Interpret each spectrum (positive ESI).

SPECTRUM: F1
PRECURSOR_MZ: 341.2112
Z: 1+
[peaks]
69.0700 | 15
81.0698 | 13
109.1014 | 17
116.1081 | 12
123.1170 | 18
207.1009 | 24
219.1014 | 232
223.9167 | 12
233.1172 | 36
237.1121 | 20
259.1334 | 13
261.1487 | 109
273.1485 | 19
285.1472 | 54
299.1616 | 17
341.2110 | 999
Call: Level 2: Cannabidiolic acid | C22H30O4 | [M+H-H2O]+ | C=C(C)C1CCC(C)=CC1c1c(O)cc(CCCCC)c(C(=O)O)c1O. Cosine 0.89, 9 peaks. Observed at 6.5 min.
Fragment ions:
- 109.1014 C8H13+
- 207.1009 C12H15O3+ (loss of C10H14)
- 219.1014 C13H15O3+ (loss of C9H14)
- 233.1172 C14H17O3+ (loss of C8H12)
- 259.1334 C16H19O3+ (loss of C6H10)
- 261.1487 C16H21O3+ (loss of C6H8)
- 273.1485 C17H21O3+ (loss of C5H8)
- 341.2110 C22H29O3+ (precursor)

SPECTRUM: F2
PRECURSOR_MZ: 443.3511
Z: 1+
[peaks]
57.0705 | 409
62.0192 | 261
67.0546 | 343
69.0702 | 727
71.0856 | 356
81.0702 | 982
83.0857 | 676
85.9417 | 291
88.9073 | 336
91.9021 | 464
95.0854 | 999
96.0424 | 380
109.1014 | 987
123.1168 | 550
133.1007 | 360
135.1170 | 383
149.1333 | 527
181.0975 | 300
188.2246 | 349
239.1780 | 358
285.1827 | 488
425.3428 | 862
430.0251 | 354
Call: The ion is C29H47O3+. Estimated probability 0.98. Observed at 6.6 min.
Fragment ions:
- 57.0705 C4H9+
- 67.0546 C5H7+
- 69.0702 C5H9+
- 71.0856 C5H11+
- 81.0702 C6H9+
- 83.0857 C6H11+
- 95.0854 C7H11+
- 109.1014 C8H13+
- 123.1168 C9H15+
- 133.1007 C10H13+
- 135.1170 C10H15+
- 149.1333 C11H17+
- 425.3428 C29H45O2+ (loss of H2O)

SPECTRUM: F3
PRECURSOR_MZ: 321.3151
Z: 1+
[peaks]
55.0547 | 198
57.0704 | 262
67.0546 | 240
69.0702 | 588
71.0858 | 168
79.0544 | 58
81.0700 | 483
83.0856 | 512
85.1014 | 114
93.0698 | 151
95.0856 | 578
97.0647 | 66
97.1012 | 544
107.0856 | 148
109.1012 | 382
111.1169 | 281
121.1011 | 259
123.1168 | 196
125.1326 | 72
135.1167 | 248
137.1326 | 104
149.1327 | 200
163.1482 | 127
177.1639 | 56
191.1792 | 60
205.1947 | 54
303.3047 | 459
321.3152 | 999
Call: The ion is C22H41O+. Class: Fatty Acyls. Estimated probability 1.00. Observed at 6.7 min.
Fragment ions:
- 55.0547 C4H7+
- 57.0704 C4H9+
- 67.0546 C5H7+
- 69.0702 C5H9+
- 71.0858 C5H11+
- 79.0544 C6H7+
- 81.0700 C6H9+
- 83.0856 C6H11+
- 85.1014 C6H13+
- 93.0698 C7H9+
- 95.0856 C7H11+
- 97.0647 C6H9O+
- 97.1012 C7H13+
- 107.0856 C8H11+
- 109.1012 C8H13+
- 111.1169 C8H15+
- 121.1011 C9H13+
- 123.1168 C9H15+ (loss of C13H26O)
- 125.1326 C9H17+ (loss of C13H24O)
- 135.1167 C10H15+ (loss of C12H26O)
- 137.1326 C10H17+ (loss of C12H24O)
- 149.1327 C11H17+ (loss of C11H24O)
- 163.1482 C12H19+ (loss of C10H22O)
- 177.1639 C13H21+ (loss of C9H20O)
- 191.1792 C14H23+ (loss of C8H18O)
- 205.1947 C15H25+ (loss of C7H16O)
- 303.3047 C22H39+ (loss of H2O)
- 321.3152 C22H41O+ (precursor)

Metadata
Species: Homo sapiens
Acquired on: Q Exactive
Method: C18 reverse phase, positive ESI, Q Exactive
Extract: ethanol-water (1:1)
Clinical group: Staphylococcus aureus device infection
Treatment: bacteriophage therapy with antibiotics
Material: nasal cavity swab
Time: day 7
Title: Bacteriophage
Tags: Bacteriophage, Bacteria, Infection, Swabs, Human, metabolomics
